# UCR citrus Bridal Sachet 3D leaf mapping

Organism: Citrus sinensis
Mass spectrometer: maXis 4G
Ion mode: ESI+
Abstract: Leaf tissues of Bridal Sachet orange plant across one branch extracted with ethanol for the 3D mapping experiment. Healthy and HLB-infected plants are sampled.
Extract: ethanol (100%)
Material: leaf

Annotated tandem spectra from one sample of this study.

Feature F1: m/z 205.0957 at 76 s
strong (>30%): 146.060 [C9H8NO+ (loss of C2H5NO)] 188.069 [C11H10NO2+ (loss of NH3)]
medium (5-30%): 115.051 118.064 [C8H8N+ (loss of C3H5NO2)] 144.078 147.062 159.087 170.050 189.060
weak (<5%): 118.044 119.066 132.077 142.067 143.070
Result: Neutral formula C11H12N2O2 ([M+H]+); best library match Tryptophan, SMILES NC(Cc1c[nH]c2ccccc12)C(=O)O. Alternative with the same formula: O=C(O)CNCc1c[nH]c2ccccc12. (Organoheterocyclic compounds / Indoles and derivatives)

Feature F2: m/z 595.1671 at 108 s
strong (>30%): 325.069 [C18H13O6+] 337.070 [C19H13O6+] 379.082 457.115 475.124 [C23H23O11+] 559.146 [C27H27O13+ (loss of 2 H2O)] 577.157 [C27H29O14+ (loss of H2O)] 578.164 595.171 [C27H31O15+ precursor]
medium (5-30%): 121.027 189.016 295.057 [C17H11O5+] 297.073 307.059 [C18H11O5+] 323.060 338.080 349.069 355.089 380.087 403.087 [C16H19O12+] 404.089 409.086 415.261 421.093 [C16H21O13+] 427.107 439.102 458.118 459.120 463.102 [C25H19O9+] 476.125 481.112 [C25H21O10+] 499.123 [C25H23O11+ (loss of C2H8O4)] 529.135 [C26H25O12+ (loss of CH6O3)] 530.140 560.154 579.162
Result: Level 3: C27H30O15 | [M+H]+ | Vicenin 2 or isomer | O=c1cc(-c2ccc(O)cc2)oc2c(C3OC(CO)C(O)C(O)C3O)c(O)c(C3OC(CO)C(O)C(O)C3O)c(O)c12. Belongs to Flavonoids.

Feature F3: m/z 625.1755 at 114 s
strong (>30%): 319.085 [C9H19O12+] 355.084 [C12H19O12+] 379.083 [C14H19O12+] 469.119 [C17H25O15+] 487.118 [C24H23O11+] 589.154 [C28H29O14+ (loss of 2 H2O)] 590.158 607.167 [C28H31O15+ (loss of H2O)] 608.173 622.030 625.178 [C28H33O16+ precursor]
medium (5-30%): 85.024 147.067 177.011 226.945 255.026 257.044 [C14H9O5+] 268.095 313.070 [C17H13O6+] 314.178 320.085 337.071 [C19H13O6+] 368.091 385.089 [C20H17O8+] 409.093 [C15H21O13+] 410.096 421.094 [C16H21O13+] 433.093 [C17H21O13+] 445.106 457.113 505.139 511.129 [C19H27O16+] 529.142 531.125 571.147 [C28H27O13+ (loss of 3 H2O)] 623.034
Result: Ion formula C28H33O16+; adduct and structure open.

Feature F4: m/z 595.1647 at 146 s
strong (>30%): 287.053 [C15H11O6+] 595.167 [C27H31O15+ precursor]
medium (5-30%): 151.000 285.344 313.068 [C17H13O6+] 313.108 [C18H17O5+] 325.075 [C11H17O11+] 327.086 [C18H15O6+] 340.074 343.085 [C11H19O12+] 344.079 353.098 [C20H17O6+] 367.081 [C20H15O7+] 382.236 397.107 [C25H17O5+] 427.099 [C22H19O9+] 445.109 [C22H21O10+] 446.098 449.109 [C21H21O11+] 463.125 [C22H23O11+] 463.321 464.127 478.089 495.117 551.683
weak (<5%): 151.039 [C8H7O3+] 312.059 314.070 337.021 377.056 [C10H17O15+] 385.089 [C20H17O8+] 408.191 414.037 479.994 506.565 532.213
Result: Ion formula C27H31O15+; adduct and structure open.

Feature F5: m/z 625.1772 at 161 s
strong (>30%): 317.066 [C16H13O7+]
medium (5-30%): 147.065 [C6H11O4+] 302.042 318.071 479.117 [C22H23O12+] 622.033
weak (<5%): 188.946 316.894 336.002 435.134 553.091
Result: C28H32O16, [M+H]+: isorhamnetin-3-O-rutinoside or an isomer (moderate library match). COc1cc(-c2oc3cc(O)cc(O)c3c(=O)c2OC2OC(COC3OC(C)C(O)C(O)C3O)C(O)C(O)C2O)ccc1O The spectrum does not separate it from Isorhamnetin 3-O-neohesperidoside (COc1cc(-c2oc3cc(O)cc(O)c3c(=O)c2OC2OC(CO)C(O)C(O)C2OC2OC(C)C(O)C(O)C2O)ccc1O).

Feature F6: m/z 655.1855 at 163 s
strong (>30%): 347.078 348.078
medium (5-30%): 85.023 129.052 137.133 [C10H17+] 332.059 349.083 509.135
weak (<5%): 130.056 147.064 225.166 233.026 273.039 286.057 311.152 324.885 329.172 339.120 347.040 [C16H11O9+] 358.946 389.089 418.054 431.747 472.952 489.081 510.136 521.080 537.414 538.920 561.584 575.573 596.535
Result: Ion formula C29H35O17+; adduct and structure open. Likely class: Flavonoids.

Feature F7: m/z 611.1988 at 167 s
strong (>30%): 303.087 [C16H15O6+]
medium (5-30%): 85.024 129.051 147.064 [C6H11O4+] 153.017 [C7H5O4+] 177.053 [C10H9O3+] 304.090 345.097 [C18H17O7+] 431.135 [C22H23O9+] 449.148 465.141 [C22H25O11+]
weak (<5%): 195.027 [C9H7O5+] 281.066 301.071 369.097 [C20H17O7+] 413.123 [C22H21O8+] 466.147
Result: Level 2: Hesperidin | C28H34O15 | [M+H]+ | COc1ccc(C2CC(=O)c3c(O)cc(OC4OC(COC5OC(C)C(O)C(O)C5O)C(O)C(O)C4O)cc3O2)cc1O No standard was run, so an isomer is possible.

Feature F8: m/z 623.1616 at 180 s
strong (>30%): 317.065 [C16H13O7+]
medium (5-30%): 135.080 [C9H11O+] 145.046 173.081 [C8H13O4+] 188.063 197.118 [C11H17O3+] 207.062 217.040 227.987 245.935 253.074 258.971 299.059 [C9H15O11+] 318.074 338.973 351.863 396.976 580.673
weak (<5%): 119.044 127.037 [C6H7O3+] 127.112 [C8H15O+] 149.088 187.079 202.050 205.068 227.085 [C18H11+] 231.040 246.976 267.924 291.959 343.102 [C15H19O9+] 351.976 416.988 [C14H9O15+] 419.856 459.181 582.124
Result: Ion formula C28H31O16+; adduct and structure open. Likely class: Flavonoids.

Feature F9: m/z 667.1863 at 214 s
strong (>30%): 361.091 [C18H17O8+]
medium (5-30%): 99.042 145.046 300.061 328.057 329.069 [C10H17O12+] 346.072 362.089 362.142 388.089 401.159 [C22H25O7+] 482.402 593.075 663.883
weak (<5%): 90.965 97.025 127.030 129.040 177.090 201.049 244.071 277.220 287.055 [C15H11O6+] 297.038 [C16H9O6+] 335.751 341.373 347.043 361.328 420.983 481.025 [C19H13O15+] 500.920 546.098 558.981 611.201 645.046 661.230
Result: Ion formula C30H35O17+; adduct and structure open.
Possible structures for C30H34O17 [M+H]+ (probability): Sudachiin C, COc1cc(-c2cc(=O)c3c(O)c(OC)c(OC4OC(COC(=O)CC(C)(O)COC=O)C(O)C(O)C4O)c(OC)c3o2)ccc1O: 7%; Sudachiin B, COc1cc(-c2cc(=O)c3c(O)c(OC)c(O)c(OC)c3o2)ccc1OC1OC(COC(=O)CC(C)(O)COC=O)C(O)C(O)C1O: 3%; none of these: 90%

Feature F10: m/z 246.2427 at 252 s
strong (>30%): 246.244 [C14H32NO2+ precursor]
medium (5-30%): 106.086 [C4H12NO2+] 228.231 [C14H30NO+ (loss of H2O)]
weak (<5%): 161.008 184.203 222.125 231.873
Result: Ion formula C14H32NO2+; adduct and structure open.
Possible structures for C14H28O2 [M+NH4]+ (probability): Myristic acid, CCCCCCCCCCCCCC(=O)O: 30%; none of these: 70%

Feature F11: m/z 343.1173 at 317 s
strong (>30%): 343.118 [C19H19O6+ precursor]
medium (5-30%): 282.089 297.076 [C17H13O5+ (loss of C2H6O)] 299.092 [C17H15O5+ (loss of C2H4O)] 310.083 313.071 [C17H13O6+ (loss of C2H6)] 328.098
weak (<5%): 133.064 [C9H9O+] 153.019 [C7H5O4+] 168.046 187.072 211.073 239.074 253.093 254.093 267.066 [C16H11O4+ (loss of C3H8O2)] 268.959 280.978 281.079 [C17H13O4+ (loss of C2H6O2)] 283.060 [C16H11O5+ (loss of C3H8O)] 283.104 284.068 285.075 [C16H13O5+ (loss of C3H6O)] 286.082 295.061 298.077 300.096 309.077 [C18H13O5+ (loss of CH6O)] 311.060 311.088 311.114 312.061 312.091 314.072 325.073 327.097
Result: C19H18O6, [M+H]+: Scutellarein tetramethyl ether or an isomer (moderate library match). COc1ccc(-c2cc(=O)c3c(OC)c(OC)c(OC)cc3o2)cc1

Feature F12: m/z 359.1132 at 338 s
strong (>30%): 359.114 [C19H19O7+ precursor]
medium (5-30%): 298.086 326.077 343.077 [C18H15O7+ (loss of CH4)] 344.087
weak (<5%): 151.036 152.019 163.072 181.063 [C13H9O+] 211.968 214.089 215.995 225.069 227.116 270.089 271.062 283.062 283.095 [C17H15O4+ (loss of C2H4O3)] 286.058 299.038 299.091 300.044 301.062 308.680 310.046 312.054 327.043 327.082 328.082 329.067 [C17H13O7+ (loss of C2H6)] 330.078 336.987 342.997 345.084 347.012 351.055
Result: Ion C19H19O7+, likely [M+H]+ of C19H18O7; structure open. Likely class: Flavonoids.
Possible structures for C19H18O7 [M+H]+ (probability): COc1cc(OC)c2c(=O)c(O)c(-c3ccc(OC)c(OC)c3)oc2c1: 25%; none of these: 75%

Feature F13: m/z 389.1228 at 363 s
strong (>30%): 389.125 [C20H21O8+ precursor]
medium (5-30%): 341.067 [C18H13O7+ (loss of C2H8O)] 359.076 [C18H15O8+ (loss of C2H6)] 360.080
weak (<5%): 163.076 [C10H11O2+] 165.057 165.114 184.075 197.013 215.020 221.003 227.050 253.004 264.952 274.934 293.962 301.034 [C15H9O7+ (loss of C5H12O)] 314.069 314.666 316.063 326.038 327.099 328.103 330.025 331.084 334.986 342.075 343.051 344.045 345.068 356.090 357.125 359.133 373.089 [C19H17O8+ (loss of CH4)] 374.084 375.099
Result: Ion C20H21O8+, likely [M+H]+ of C20H20O8; structure open. Likely class: Flavonoids.
Possible structures for C20H20O8 [M+H]+ (probability): 5-Demethylnobiletin, COc1ccc(-c2cc(=O)c3c(O)c(OC)c(OC)c(OC)c3o2)cc1OC: 14%; UNII-8YB4C23QVN, COc1ccc(-c2cc(=O)c3c(OC)c(OC)c(O)c(OC)c3o2)cc1OC: 8%; 4'-hydroxy-3',5,6,7,8-pentamethoxyflavone, COc1cc(-c2cc(=O)c3c(OC)c(OC)c(OC)c(OC)c3o2)ccc1O: 4%; none of these: 74%

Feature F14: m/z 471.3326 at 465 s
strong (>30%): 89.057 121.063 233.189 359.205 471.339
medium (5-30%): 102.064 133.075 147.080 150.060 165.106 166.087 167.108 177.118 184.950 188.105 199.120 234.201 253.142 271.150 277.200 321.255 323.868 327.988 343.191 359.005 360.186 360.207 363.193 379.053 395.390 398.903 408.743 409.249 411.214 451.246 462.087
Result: No confident match or formula.

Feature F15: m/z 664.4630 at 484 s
strong (>30%): 664.463 [C34H66NO11+ precursor]
medium (5-30%): 133.084 233.189 277.215 [C18H29O2+] 647.439 [C34H63O11+ (loss of NH3)] 648.435 [C33H62NO11+ (loss of CH4)]
weak (<5%): 87.041 89.055 90.058 121.059 127.034 131.068 139.039 147.077 150.064 158.060 165.091 [C10H13O2+] 175.093 177.110 209.114 221.135 224.034 234.190 278.220 279.158 [C16H23O4+] 283.167 [C19H23O2+] 303.234 309.201 314.379 321.242 [C20H33O3+] 322.245 353.219 397.249 535.311 [C26H47O11+] 603.410 [C32H59O10+ (loss of C2H7NO)] 649.436
Result: Ion formula C34H66NO11+; adduct and structure open. Likely class: Benzene and substituted derivatives.

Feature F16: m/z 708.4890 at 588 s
strong (>30%): 708.492 [C36H70NO12+ precursor]
medium (5-30%): 89.054 133.084 147.079 [C10H11O+] 177.105 233.189 277.213 [C18H29O2+] 691.461 [C36H67O12+ (loss of NH3)] 692.464
weak (<5%): 87.041 121.063 135.077 149.095 [C10H13O+] 150.071 163.113 165.095 175.090 199.094 [C10H15O4+] 209.118 [C12H17O3+] 215.087 [C17H11+] 234.188 259.209 265.152 273.123 278.223 321.239 [C20H33O3+] 435.205 500.314 579.334 [C28H51O12+] 580.350 615.183 621.736 647.426 692.531 693.474 706.468
Result: Ion C36H70NO12+, likely [M+NH4]+ of C36H66O12; structure open.
Possible structures for C36H66O12 [M+NH4]+ (probability): Octoxynol-11, CC(C)(C)CC(C)(C)c1ccc(OCCOCCOCCOCCOCCOCCOCCOCCOCCOCCOCCO)cc1: 51%; CCCCCCCCc1ccc(OCCOCCOCCOCCOCCOCCOCCOCCOCCOCCOCCO)cc1: 11%; none of these: 38%

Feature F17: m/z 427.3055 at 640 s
strong (>30%): 315.181 [C16H27O6+]
medium (5-30%): 121.065 133.083 150.071 165.089 [C10H13O2+] 177.109 209.117 [C12H17O3+] 227.127 [C12H19O4+] 227.962 233.156 253.110 253.146 256.976 291.925 335.096 365.766 389.858 395.073 408.877 425.520 427.300 [C24H43O6+ precursor]
weak (<5%): 415.258
Result: Ion formula C24H43O6+; adduct and structure open. Another ion of the same compound would help confirm this.

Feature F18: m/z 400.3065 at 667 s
strong (>30%): 271.154 [C14H23O5+] 383.279 [C22H39O5+ (loss of NH3)]
medium (5-30%): 89.054 121.064 133.082 165.084 183.099 [C10H15O3+] 209.118 [C12H17O3+] 272.157 277.216 384.279 400.306 [C22H42NO5+ precursor]
weak (<5%): 101.082 147.079 165.050 166.097 177.111 233.187 276.974 299.174 333.837
Result: Ion C22H42NO5+, likely [M+NH4]+ of C22H38O5; structure open. Likely class: Benzene and substituted derivatives.
Possible structures for C22H38O5 [M+NH4]+ (probability): Triton X-45(n=4), CC(C)(C)CC(C)(C)c1ccc(OCCOCCOCCOCCO)cc1: 52%; CCCCCC(C)(C)c1ccc(OCCOCCOCCOCCO)cc1: 3%; none of these: 45%
